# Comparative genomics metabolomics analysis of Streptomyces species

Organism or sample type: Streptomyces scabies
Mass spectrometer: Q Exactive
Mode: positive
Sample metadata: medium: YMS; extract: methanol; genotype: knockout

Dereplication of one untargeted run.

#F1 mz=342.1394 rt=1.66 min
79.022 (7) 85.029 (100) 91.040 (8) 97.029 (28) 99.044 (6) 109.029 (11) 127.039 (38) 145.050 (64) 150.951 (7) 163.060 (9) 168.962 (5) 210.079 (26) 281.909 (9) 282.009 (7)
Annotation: Likely formula C12H20O10 ([M+NH4]+, ion C12H24NO10+).
Annotated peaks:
- m/z 85.029 C4H5O2+
- m/z 91.040 C3H7O3+
- m/z 97.029 C5H5O2+
- m/z 99.044 C5H7O2+
- m/z 109.029 C6H5O2+
- m/z 127.039 C6H7O3+
- m/z 145.050 C6H9O4+
- m/z 163.060 C6H11O5+
- m/z 168.962 C2HO9+
Chance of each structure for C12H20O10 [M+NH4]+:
- OCC1OC(OC2(CO)OC3COC2C3O)C(O)C(O)C1O (5%)
- OCC1OC(OC2C3COC(O3)C(O)C2O)C(O)C(O)C1O (5%)
- OCC1OC2OC3C(OC(CO)C(O)C3O)OC2C(O)C1O (4%)
- not listed (86%)

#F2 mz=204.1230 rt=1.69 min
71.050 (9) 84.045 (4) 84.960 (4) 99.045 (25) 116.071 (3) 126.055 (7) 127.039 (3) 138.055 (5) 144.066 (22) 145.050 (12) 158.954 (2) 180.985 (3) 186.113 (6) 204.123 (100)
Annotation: The ion is C9H18NO4+.
Annotated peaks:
- m/z 71.050 C4H7O+
- m/z 84.045 C4H6NO+
- m/z 99.045 C5H7O2+
- m/z 116.071 C5H10NO2+
- m/z 126.055 C6H8NO2+
- m/z 127.039 C6H7O3+
- m/z 138.055 C7H8NO2+
- m/z 144.066 C6H10NO3+
- m/z 145.050 C6H9O4+
- m/z 186.113 C9H16NO3+
- m/z 204.123 precursor

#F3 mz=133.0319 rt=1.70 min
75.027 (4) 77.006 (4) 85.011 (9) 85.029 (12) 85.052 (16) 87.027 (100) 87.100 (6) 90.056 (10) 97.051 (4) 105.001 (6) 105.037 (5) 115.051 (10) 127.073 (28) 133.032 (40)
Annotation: Likely formula C5H8O2S ([M+H]+, ion C5H9O2S+).
Annotated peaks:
- m/z 75.027 C3H7S+
- m/z 77.006 C2H5OS+
- m/z 85.011 C4H5S+
- m/z 85.029 C4H5O2+
- m/z 87.027 C4H7S+
- m/z 105.001 C3H5O2S+
- m/z 105.037 C4H9OS+
- m/z 133.032 precursor
Chance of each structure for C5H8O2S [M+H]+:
- 3-methylsulfanyloxolan-2-one, CSC1CCOC1=O (49%)
- C=CCOC(=O)SC (in silico) (4%)
- not listed (47%)

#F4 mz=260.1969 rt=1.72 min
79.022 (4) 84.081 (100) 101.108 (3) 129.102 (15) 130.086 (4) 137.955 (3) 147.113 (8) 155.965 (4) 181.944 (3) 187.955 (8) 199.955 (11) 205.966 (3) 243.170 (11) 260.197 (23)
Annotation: C12H25N3O3, seen as [M+H]+. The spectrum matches H-Lys-Leu-OH, CC(C)CC(NC(=O)C(N)CCCCN)C(=O)O (MSI level 2). A positional isomer or stereoisomer could give the same spectrum. Compound class: Organic acids and derivatives / Carboxylic acids and derivatives.
Annotated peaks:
- m/z 84.081 C5H10N+
- m/z 101.108 C5H13N2+
- m/z 129.102 C6H13N2O+
- m/z 130.086 C6H12NO2+
- m/z 147.113 C6H15N2O2+
- m/z 243.170 C12H23N2O3+
- m/z 260.197 precursor

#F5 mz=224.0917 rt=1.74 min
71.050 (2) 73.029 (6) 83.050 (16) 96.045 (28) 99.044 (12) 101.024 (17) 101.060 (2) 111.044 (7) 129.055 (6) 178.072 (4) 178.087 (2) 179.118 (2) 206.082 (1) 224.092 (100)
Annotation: The ion is C11H14NO4+.
Annotated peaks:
- m/z 71.050 C4H7O+
- m/z 73.029 C3H5O2+
- m/z 83.050 C5H7O+
- m/z 96.045 C5H6NO+
- m/z 99.044 C5H7O2+
- m/z 101.024 C4H5O3+
- m/z 101.060 C5H9O2+
- m/z 111.044 C6H7O2+
- m/z 129.055 C6H9O3+
- m/z 178.087 C10H12NO2+
- m/z 206.082 C11H12NO3+
- m/z 224.092 precursor

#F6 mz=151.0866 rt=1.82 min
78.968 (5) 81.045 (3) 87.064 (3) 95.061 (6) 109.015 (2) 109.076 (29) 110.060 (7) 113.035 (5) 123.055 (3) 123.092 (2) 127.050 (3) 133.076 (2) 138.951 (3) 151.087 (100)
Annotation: Likely formula C8H10N2O ([M+H]+, ion C8H11N2O+).
Annotated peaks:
- m/z 81.045 C4H5N2+
- m/z 95.061 C5H7N2+
- m/z 109.076 C6H9N2+
- m/z 110.060 C6H8NO+
- m/z 123.055 C6H7N2O+
- m/z 123.092 C7H11N2+
- m/z 133.076 C8H9N2+
- m/z 151.087 precursor
Chance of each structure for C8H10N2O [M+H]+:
- 4`-Aminoacetanilide, CC(=O)Nc1ccc(N)cc1 (33%)
- 3-Aminoacetanilide, CC(=O)Nc1cccc(N)c1 (18%)
- 2-Acetyl-3,5-dimethylpyrazine, CC(=O)c1ncc(C)nc1C (5%)
- not listed (44%)

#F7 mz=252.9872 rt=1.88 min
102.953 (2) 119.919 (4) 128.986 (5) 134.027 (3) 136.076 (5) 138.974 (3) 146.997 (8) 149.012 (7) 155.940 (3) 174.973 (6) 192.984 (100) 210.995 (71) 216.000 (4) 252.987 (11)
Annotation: Unknown.

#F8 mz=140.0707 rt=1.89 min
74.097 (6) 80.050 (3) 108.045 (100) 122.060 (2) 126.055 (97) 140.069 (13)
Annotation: The ion is C7H10NO2+.
Annotated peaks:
- m/z 108.045 C6H6NO+
- m/z 126.055 C6H8NO2+
- m/z 140.069 precursor

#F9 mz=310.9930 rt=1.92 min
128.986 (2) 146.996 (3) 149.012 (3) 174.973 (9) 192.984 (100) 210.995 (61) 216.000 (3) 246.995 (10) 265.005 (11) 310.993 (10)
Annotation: No annotation.

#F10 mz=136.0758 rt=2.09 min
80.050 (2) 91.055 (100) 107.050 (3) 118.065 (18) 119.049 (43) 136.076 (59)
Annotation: The ion is C8H10NO+.
Annotated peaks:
- m/z 91.055 C7H7+
- m/z 118.065 C8H8N+
- m/z 119.049 C8H7O+
- m/z 136.076 precursor

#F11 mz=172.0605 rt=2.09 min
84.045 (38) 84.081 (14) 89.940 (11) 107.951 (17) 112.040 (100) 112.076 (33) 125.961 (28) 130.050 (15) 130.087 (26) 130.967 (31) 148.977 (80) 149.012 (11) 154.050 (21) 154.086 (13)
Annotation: The ion is C7H10NO4+.
Annotated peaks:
- m/z 84.045 C4H6NO+
- m/z 84.081 C5H10N+
- m/z 112.040 C5H6NO2+
- m/z 130.050 C5H8NO3+
- m/z 154.050 C7H8NO3+

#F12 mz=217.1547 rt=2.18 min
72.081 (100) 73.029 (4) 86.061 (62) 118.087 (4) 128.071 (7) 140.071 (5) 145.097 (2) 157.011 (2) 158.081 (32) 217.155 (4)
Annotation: Likely formula C10H20N2O3 ([M+H]+, ion C10H21N2O3+).
Annotated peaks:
- m/z 72.081 C4H10N+
- m/z 86.061 C4H8NO+
- m/z 128.071 C6H10NO2+
- m/z 140.071 C7H10NO2+
- m/z 158.081 C7H12NO3+
- m/z 217.155 precursor
